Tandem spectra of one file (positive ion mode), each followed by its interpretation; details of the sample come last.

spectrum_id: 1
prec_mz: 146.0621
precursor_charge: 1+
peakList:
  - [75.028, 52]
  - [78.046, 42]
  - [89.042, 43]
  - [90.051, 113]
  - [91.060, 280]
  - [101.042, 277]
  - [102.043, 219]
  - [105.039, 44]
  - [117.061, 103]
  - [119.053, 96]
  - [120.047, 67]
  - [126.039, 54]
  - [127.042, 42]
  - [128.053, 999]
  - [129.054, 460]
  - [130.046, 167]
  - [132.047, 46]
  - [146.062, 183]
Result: The ion is C6H12NOS+. May be an in-source fragment. (p = 0.92). RT = 193 s.
Assigned peaks: 146.062 C6H12NOS+ precursor; 128.053 C6H10NS+ (loss of H2O); 120.047 C4H10NOS+ (loss of C2H2); 119.053 C5H11OS+ (loss of HCN); 101.042 C5H9S+ (loss of CH3NO); 89.042 C4H9S+ (loss of C2H3NO)

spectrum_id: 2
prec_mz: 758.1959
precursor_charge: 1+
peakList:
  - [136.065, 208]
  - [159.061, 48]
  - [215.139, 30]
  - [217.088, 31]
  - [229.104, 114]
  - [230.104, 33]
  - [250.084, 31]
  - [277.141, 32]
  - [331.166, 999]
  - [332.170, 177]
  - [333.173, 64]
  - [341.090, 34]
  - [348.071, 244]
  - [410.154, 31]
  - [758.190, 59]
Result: Likely formula C25H41N7O14P2S ([M+H]+, ion C25H42N7O14P2S+). (p = 0.90). RT = 199 s.
Candidates for C25H41N7O14P2S [M+H]+, with the chance of each: CC(C)C(=O)SCCNC(=O)CCNC(=O)C(O)C(C)(C)COP(=O)(O)OP(=O)(O)OCC1OC(n2cnc3c(N)ncnc32)C(O)C1O (in silico), p=0.10; CCCC(=O)SCCNC(=O)CCNC(=O)C(O)C(C)(C)COP(=O)(O)OP(=O)(O)OCC1OC(n2cnc3c(N)ncnc32)C(O)C1O (in silico), p=0.09; something else, p=0.81

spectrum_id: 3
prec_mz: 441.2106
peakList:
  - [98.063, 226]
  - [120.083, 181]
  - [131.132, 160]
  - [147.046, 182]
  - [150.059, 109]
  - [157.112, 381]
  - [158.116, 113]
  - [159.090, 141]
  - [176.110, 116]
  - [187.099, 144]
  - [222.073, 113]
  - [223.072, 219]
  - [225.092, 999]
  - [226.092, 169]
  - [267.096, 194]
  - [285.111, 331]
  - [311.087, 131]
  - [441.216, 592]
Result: Not annotated. RT = 224 s

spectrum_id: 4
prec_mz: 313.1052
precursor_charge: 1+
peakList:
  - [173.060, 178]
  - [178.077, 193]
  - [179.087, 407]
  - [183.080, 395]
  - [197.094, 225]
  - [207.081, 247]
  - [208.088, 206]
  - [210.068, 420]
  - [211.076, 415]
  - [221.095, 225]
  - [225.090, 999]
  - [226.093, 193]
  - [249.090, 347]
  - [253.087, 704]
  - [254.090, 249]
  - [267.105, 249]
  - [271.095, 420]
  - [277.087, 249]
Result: Likely formula C18H16O5 ([M+H]+, ion C18H17O5+). (p = 0.76). RT = 242 s.
Assigned peaks: 277.087 C18H13O3+ (loss of 2 H2O); 271.095 C16H15O4+ (loss of C2H2O); 253.087 C16H13O3+ (loss of C2H4O2); 249.090 C17H13O2+ (loss of CH2O2 + H2O); 225.090 C15H13O2+ (loss of C3H4O3); 221.095 C16H13O+ (loss of C2H4O4); 211.076 C14H11O2+; 210.068 C14H10O2+•; 208.088 C15H12O+•; 207.081 C15H11O+; 183.080 C13H11O+; 179.087 C14H11+; 173.060 C11H9O2+
Candidates for C18H16O5 [M+H]+, with the chance of each: Phaeochromycin A, CCCc1cc(O)c2c(O)cccc2c1-c1cc(O)cc(=O)o1, p=0.14; 3-[6-(2-carboxyethyl)dibenzofuran-4-yl]propanoic acid, O=C(O)CCc1cccc2c1oc1c(CCC(=O)O)cccc12, p=0.04; something else, p=0.82

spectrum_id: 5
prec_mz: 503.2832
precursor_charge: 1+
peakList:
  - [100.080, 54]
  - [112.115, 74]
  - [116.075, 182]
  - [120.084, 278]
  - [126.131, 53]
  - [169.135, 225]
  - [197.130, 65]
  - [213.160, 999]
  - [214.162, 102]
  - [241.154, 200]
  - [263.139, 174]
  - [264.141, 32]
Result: The ion is C26H39N4O6+. (p = 0.96). RT = 249 s.
Assigned peaks: 263.139 C14H19N2O3+; 241.154 C12H21N2O3+; 213.160 C11H21N2O2+; 197.130 C10H17N2O2+; 169.135 C9H17N2O+

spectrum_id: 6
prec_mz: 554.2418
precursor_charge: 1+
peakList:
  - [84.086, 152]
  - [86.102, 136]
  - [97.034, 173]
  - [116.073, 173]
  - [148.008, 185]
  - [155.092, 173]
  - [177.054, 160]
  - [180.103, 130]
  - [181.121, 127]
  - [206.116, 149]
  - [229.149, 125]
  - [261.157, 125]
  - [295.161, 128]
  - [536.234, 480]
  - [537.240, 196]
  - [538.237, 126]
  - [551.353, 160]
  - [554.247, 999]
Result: Level 4: C26H29F2N9O3 | [M+H]+. RT = 258 s.
Assigned peaks: 554.247 C26H30F2N9O3+ precursor; 536.234 C26H28F2N9O2+ (loss of H2O); 155.092 C6H11N4O+

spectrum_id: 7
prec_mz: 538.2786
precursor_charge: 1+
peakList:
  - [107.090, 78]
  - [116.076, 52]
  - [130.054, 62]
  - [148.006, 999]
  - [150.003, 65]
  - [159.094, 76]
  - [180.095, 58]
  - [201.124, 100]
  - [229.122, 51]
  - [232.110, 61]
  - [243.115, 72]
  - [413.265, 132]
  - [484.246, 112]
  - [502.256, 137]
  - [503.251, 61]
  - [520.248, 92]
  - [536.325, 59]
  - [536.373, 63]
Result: The ion is C26H45NNaO7S+. Likely class: Steroids and steroid derivatives. (p = 1.00). RT = 259 s.
Assigned peaks: 413.265 C24H38NaO4+; 201.124 C12H18NaO+; 150.003 C3H4NO6+; 148.006 C4H6NO3S+

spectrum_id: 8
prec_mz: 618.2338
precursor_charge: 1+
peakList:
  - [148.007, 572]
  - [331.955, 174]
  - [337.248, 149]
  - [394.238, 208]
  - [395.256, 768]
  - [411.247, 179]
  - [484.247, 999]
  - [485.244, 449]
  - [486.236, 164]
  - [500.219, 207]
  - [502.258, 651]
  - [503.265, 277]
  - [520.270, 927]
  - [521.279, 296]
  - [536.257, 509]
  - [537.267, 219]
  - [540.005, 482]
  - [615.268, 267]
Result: Likely formula C26H45NO10S2 ([M+Na]+, ion C26H45NNaO10S2+). Likely class: Steroids and steroid derivatives. (p = 0.96). RT = 315 s.
Assigned peaks: 537.267 C26H42NaO10+ (loss of H3NS2); 536.257 C24H42NO10S+ (loss of C2H3NaS); 521.279 C25H45O9S+ (loss of CNNaOS); 520.270 C26H43NNaO6S+ (loss of H2O4S); 337.248 C22H34NaO+; 148.007 C4H6NO3S+
Candidates for C26H45NO10S2 [M+Na]+, with the chance of each: 3-Sulfocholyltaurine, CC(CCC(=O)NCCS(=O)(=O)O)C1CCC2C3C(O)CC4CC(OS(=O)(=O)O)CCC4(C)C3CC(O)C12C, p=0.08; CC(CCC(=O)NCCS(=O)(=O)O)C1CCC2C3C(OS(=O)(=O)O)CC4CC(O)CCC4(C)C3CC(O)C12C, p=0.03; something else, p=0.89

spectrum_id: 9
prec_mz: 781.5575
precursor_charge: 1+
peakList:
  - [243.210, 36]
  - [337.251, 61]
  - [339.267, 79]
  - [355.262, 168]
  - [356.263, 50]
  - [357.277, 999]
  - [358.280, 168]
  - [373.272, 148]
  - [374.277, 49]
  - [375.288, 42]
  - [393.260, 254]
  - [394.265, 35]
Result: The ion is C48H77O8+. Likely class: Steroids and steroid derivatives. (p = 0.98). RT = 376 s.
Assigned peaks: 393.260 C30H33+; 375.288 C24H39O3+; 373.272 C24H37O3+; 357.277 C24H37O2+; 355.262 C24H35O2+; 339.267 C24H35O+; 337.251 C24H33O+
Candidates, with the chance of each: 7alpha-hydroxy-3-oxo-5beta-cholan-24-oate, CC(CCC(=O)O)C1CCC2C3C(O)CC4CC(=O)CCC4(C)C3CCC12C as [2M+H]+, p=0.10; CC(CCC(=O)O)C1CCC2C3C(O)CC4CC(OC(=O)CCC(C)C5CCC6C7C(O)CC8CC(O)CCC8(C)C7CC(=O)C56C)CCC4(C)C3CCC12C as [M+H]+, p=0.05; 12alpha-hydroxy-3-oxo-5beta-cholan-24-oate, CC(CCC(=O)O)C1CCC2C3CCC4CC(=O)CCC4(C)C3CC(O)C12C as [2M+H]+, p=0.04; something else, p=0.81

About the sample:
Organism: Mus musculus
MS platform: maXis 4G
This injection: material: feces; extract: methanol-water (7:3); treatment: vehicle; time: time point 3
Project: Bile acids gavage experiment
MassIVE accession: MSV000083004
